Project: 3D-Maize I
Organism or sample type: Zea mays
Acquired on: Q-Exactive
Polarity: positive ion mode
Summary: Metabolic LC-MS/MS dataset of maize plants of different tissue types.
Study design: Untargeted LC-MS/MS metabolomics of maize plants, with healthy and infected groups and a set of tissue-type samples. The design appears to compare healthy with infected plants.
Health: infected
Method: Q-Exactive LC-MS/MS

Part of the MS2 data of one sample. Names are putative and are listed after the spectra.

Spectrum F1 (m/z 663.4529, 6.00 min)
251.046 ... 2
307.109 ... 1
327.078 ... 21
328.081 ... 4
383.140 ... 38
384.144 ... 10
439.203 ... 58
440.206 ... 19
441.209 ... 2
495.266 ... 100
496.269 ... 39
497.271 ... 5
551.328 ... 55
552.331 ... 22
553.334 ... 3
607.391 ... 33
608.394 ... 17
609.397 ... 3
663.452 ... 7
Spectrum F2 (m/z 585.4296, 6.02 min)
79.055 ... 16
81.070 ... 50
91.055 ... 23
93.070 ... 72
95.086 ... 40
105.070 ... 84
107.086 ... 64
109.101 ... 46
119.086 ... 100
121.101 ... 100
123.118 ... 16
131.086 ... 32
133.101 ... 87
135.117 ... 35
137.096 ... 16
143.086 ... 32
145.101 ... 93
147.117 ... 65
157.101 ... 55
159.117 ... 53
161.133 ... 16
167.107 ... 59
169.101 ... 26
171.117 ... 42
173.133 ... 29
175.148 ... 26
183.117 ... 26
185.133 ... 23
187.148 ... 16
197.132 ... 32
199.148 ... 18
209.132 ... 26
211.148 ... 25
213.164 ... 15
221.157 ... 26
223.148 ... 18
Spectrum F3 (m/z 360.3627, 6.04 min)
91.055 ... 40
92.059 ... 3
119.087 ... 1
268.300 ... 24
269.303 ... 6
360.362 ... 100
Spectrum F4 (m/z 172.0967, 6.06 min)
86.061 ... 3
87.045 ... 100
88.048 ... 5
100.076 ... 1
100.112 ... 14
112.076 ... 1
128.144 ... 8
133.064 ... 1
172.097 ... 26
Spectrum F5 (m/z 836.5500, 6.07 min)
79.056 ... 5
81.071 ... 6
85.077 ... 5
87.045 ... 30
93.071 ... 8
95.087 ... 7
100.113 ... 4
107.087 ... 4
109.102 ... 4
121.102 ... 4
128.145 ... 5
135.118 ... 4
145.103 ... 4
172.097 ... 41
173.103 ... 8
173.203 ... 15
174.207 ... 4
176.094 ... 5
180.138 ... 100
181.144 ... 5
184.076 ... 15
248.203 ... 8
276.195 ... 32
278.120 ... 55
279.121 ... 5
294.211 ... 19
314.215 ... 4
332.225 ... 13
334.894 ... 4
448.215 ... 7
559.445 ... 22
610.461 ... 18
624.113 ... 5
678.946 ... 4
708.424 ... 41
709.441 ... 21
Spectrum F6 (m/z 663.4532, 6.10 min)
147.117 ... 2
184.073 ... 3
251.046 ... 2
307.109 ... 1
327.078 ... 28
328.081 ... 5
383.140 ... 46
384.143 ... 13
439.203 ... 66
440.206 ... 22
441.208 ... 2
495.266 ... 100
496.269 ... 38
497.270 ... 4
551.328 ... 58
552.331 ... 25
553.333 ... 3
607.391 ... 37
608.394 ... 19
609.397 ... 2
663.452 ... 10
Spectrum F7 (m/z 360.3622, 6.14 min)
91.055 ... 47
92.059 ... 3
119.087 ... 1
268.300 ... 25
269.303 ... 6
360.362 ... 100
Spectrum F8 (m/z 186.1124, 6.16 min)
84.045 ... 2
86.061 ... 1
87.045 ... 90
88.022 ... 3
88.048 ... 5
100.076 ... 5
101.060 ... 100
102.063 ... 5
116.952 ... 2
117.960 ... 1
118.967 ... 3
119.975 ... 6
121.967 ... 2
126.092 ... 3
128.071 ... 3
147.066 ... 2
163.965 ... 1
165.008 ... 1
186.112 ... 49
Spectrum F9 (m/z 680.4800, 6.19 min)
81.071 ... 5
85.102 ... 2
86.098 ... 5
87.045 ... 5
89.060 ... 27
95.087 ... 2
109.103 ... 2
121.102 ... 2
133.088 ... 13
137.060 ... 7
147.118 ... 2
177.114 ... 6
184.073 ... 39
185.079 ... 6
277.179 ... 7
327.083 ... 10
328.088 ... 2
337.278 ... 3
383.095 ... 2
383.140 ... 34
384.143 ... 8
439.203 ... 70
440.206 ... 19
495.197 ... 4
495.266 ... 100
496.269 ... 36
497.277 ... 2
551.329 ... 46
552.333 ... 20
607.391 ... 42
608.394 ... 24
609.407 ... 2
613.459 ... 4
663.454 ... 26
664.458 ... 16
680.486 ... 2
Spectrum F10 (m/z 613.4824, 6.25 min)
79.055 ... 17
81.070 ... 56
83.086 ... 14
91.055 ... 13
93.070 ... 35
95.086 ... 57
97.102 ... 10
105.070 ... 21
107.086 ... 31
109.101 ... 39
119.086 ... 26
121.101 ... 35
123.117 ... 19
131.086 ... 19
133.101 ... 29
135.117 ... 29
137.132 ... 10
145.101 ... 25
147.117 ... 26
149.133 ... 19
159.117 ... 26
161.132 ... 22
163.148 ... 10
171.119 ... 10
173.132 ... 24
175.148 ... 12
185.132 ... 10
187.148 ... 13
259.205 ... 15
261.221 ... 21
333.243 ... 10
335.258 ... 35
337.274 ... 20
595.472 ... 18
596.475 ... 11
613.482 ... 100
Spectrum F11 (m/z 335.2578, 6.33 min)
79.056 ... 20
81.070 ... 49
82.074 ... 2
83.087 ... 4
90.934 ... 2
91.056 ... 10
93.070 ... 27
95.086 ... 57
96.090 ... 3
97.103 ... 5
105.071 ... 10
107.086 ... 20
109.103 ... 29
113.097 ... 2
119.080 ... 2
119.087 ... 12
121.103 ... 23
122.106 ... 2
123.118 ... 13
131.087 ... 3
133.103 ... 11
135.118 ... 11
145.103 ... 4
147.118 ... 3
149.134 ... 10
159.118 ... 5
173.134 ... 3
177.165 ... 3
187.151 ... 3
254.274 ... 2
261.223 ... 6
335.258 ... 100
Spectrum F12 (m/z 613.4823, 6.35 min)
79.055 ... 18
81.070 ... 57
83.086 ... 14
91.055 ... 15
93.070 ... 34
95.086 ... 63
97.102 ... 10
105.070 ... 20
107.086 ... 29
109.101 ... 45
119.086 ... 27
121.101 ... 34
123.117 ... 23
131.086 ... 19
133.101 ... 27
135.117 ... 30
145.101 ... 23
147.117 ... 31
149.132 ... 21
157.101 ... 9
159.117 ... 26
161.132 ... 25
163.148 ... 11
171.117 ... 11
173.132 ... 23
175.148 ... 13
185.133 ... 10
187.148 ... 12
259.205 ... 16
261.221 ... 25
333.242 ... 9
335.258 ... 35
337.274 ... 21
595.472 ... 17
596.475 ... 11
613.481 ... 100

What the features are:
F1 (663.4529): Level 2: Tris(2,4-di-tert-butylphenyl)phosphate | C42H63O4P | [M+H]+ | CC(C)(C)c1ccc(OP(=O)(Oc2ccc(C(C)(C)C)cc2C(C)(C)C)Oc2ccc(C(C)(C)C)cc2C(C)(C)C)c(C(C)(C)C)c1. Compound class: Organic phosphoric acids and derivatives.
Annotated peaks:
  663.452 precursor
  607.391 C38H56O4P+ (loss of C4H8)
  551.328 C34H48O4P+
  495.266 C30H40O4P+
  439.203 C26H32O4P+
  383.140 C22H24O4P+
  327.078 C18H16O4P+
F2 (585.4296): C40H56O3, [M+H]+: Antheraxanthin or an isomer (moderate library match). O1C2(C)CC(O)CC(C)(C)C12C=CC(C)=CC=CC(C)=CC=CC=C(C)C=CC=C(C)C=CC1=C(C)CC(O)CC1(C)C. (Prenol lipids).
Annotated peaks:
  223.148 C17H19+
  211.148 C16H19+
  209.132 C16H17+
  199.148 C15H19+
  197.132 C15H17+
  187.148 C14H19+
  185.133 C14H17+
  183.117 C14H15+
  175.148 C13H19+
  173.133 C13H17+
  171.117 C13H15+
  169.101 C13H13+
  161.133 C12H17+
  159.117 C12H15+
  157.101 C12H13+
  147.117 C11H15+
  145.101 C11H13+
  143.086 C11H11+
  135.117 C10H15+
  133.101 C10H13+
  131.086 C10H11+
  121.101 C9H13+
  119.086 C9H11+
  109.101 C8H13+
  107.086 C8H11+
  105.070 C8H9+
  95.086 C7H11+
  93.070 C7H9+
F3 (360.3627): [M]+ of C25H46N: Cetalkonium, CCCCCCCCCCCCCCCC[N+](C)(C)Cc1ccccc1, or an isomer much like it. Class: Benzene and substituted derivatives.
Annotated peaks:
  360.362 precursor
  268.300 C18H38N+ (loss of C7H8)
  91.055 C7H7+
Structure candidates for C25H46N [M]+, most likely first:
  0.97 Cetalkonium, CCCCCCCCCCCCCCCC[N+](C)(C)Cc1ccccc1
  0.03 other
F4 (172.0967): Composition C8H14NO3+; not identified further.
Annotated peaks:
  172.097 precursor
  100.112 C6H14N+ (loss of C2O3)
  87.045 C4H7O2+ (loss of C4H7NO)
F5 (836.5500): Unknown.
F6 (663.4532): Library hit: Tris(2,4-di-tert-butylphenyl)phosphate; C42H63O4P; [M+H]+; CC(C)(C)c1cc(C(C)(C)C)ccc1OP(=O)(Oc1ccc(C(C)(C)C)cc1C(C)(C)C)Oc1ccc(C(C)(C)C)cc1C(C)(C)C. (Organic phosphoric acids and derivatives).
Annotated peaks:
  663.452 precursor
  607.391 C38H56O4P+ (loss of C4H8)
  551.328 C34H48O4P+
  495.266 C30H40O4P+
  439.203 C26H32O4P+
  383.140 C22H24O4P+
  327.078 C18H16O4P+
F7 (360.3622): [M]+ of C25H46N: Cetalkonium, CCCCCCCCCCCCCCCC[N+](C)(C)Cc1ccccc1, or an isomer much like it. Class: Benzene and substituted derivatives.
Annotated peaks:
  360.362 precursor
  268.300 C18H38N+ (loss of C7H8)
  91.055 C7H7+
Structure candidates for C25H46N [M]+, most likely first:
  0.96 Cetalkonium, CCCCCCCCCCCCCCCC[N+](C)(C)Cc1ccccc1
  0.04 other
F8 (186.1124): Composition C9H16NO3+; not identified further.
Annotated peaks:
  186.112 precursor
  101.060 C5H9O2+ (loss of C4H7NO)
  100.076 C5H10NO+ (loss of C4H6O2)
  87.045 C4H7O2+ (loss of C5H9NO)
F9 (680.4800): Composition C42H67NO4P+; not identified further. Class: Organic phosphoric acids and derivatives.
Annotated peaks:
  680.486 precursor
  663.454 C42H64O4P+ (loss of NH3)
  607.391 C38H56O4P+ (loss of C4H11N)
  551.329 C34H48O4P+
  495.266 C30H40O4P+
  439.203 C26H32O4P+
  383.140 C22H24O4P+
  184.073 C5H15NO4P+
F10 (613.4824): C39H65O5+; most likely C39H64O5 as [M+H]+. No structure assigned. Class: Glycerolipids.
Annotated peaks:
  613.482 precursor
  595.472 C39H63O4+ (loss of H2O)
  337.274 C21H37O3+
  335.258 C21H35O3+
  333.243 C21H33O3+
  261.221 C18H29O+
  259.205 C18H27O+
  187.148 C14H19+
  185.132 C14H17+
  175.148 C13H19+
  173.132 C13H17+
  163.148 C12H19+
  161.132 C12H17+
  159.117 C12H15+
  149.133 C11H17+
  147.117 C11H15+
  145.101 C11H13+
  137.132 C10H17+
  135.117 C10H15+
  133.101 C10H13+
  131.086 C10H11+
  123.117 C9H15+
  121.101 C9H13+
  119.086 C9H11+
  109.101 C8H13+
  107.086 C8H11+
  105.070 C8H9+
  97.102 C7H13+
  95.086 C7H11+
  93.070 C7H9+
  91.055 C7H7+
  83.086 C6H11+
  81.070 C6H9+
  79.055 C6H7+
F11 (335.2578): Composition C21H35O3+; not identified further. Possibly formed in the source.
Annotated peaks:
  335.258 precursor
  177.165 C13H21+
  159.118 C12H15+
  147.118 C11H15+
  131.087 C10H11+
  107.086 C8H11+
  95.086 C7H11+
  93.070 C7H9+
  83.087 C6H11+
  81.070 C6H9+
F12 (613.4823): Composition C39H65O5+; not identified further. Class: Glycerolipids.
Annotated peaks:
  613.481 precursor
  595.472 C39H63O4+ (loss of H2O)
  337.274 C21H37O3+
  335.258 C21H35O3+
  333.242 C21H33O3+
  261.221 C18H29O+
  259.205 C18H27O+
  187.148 C14H19+
  185.133 C14H17+
  175.148 C13H19+
  173.132 C13H17+
  171.117 C13H15+
  163.148 C12H19+
  161.132 C12H17+
  159.117 C12H15+
  157.101 C12H13+
  149.132 C11H17+
  147.117 C11H15+
  145.101 C11H13+
  135.117 C10H15+
  133.101 C10H13+
  131.086 C10H11+
  123.117 C9H15+
  121.101 C9H13+
  119.086 C9H11+
  109.101 C8H13+
  107.086 C8H11+
  105.070 C8H9+
  97.102 C7H13+
  95.086 C7H11+
  93.070 C7H9+
  91.055 C7H7+
  83.086 C6H11+
  81.070 C6H9+
  79.055 C6H7+
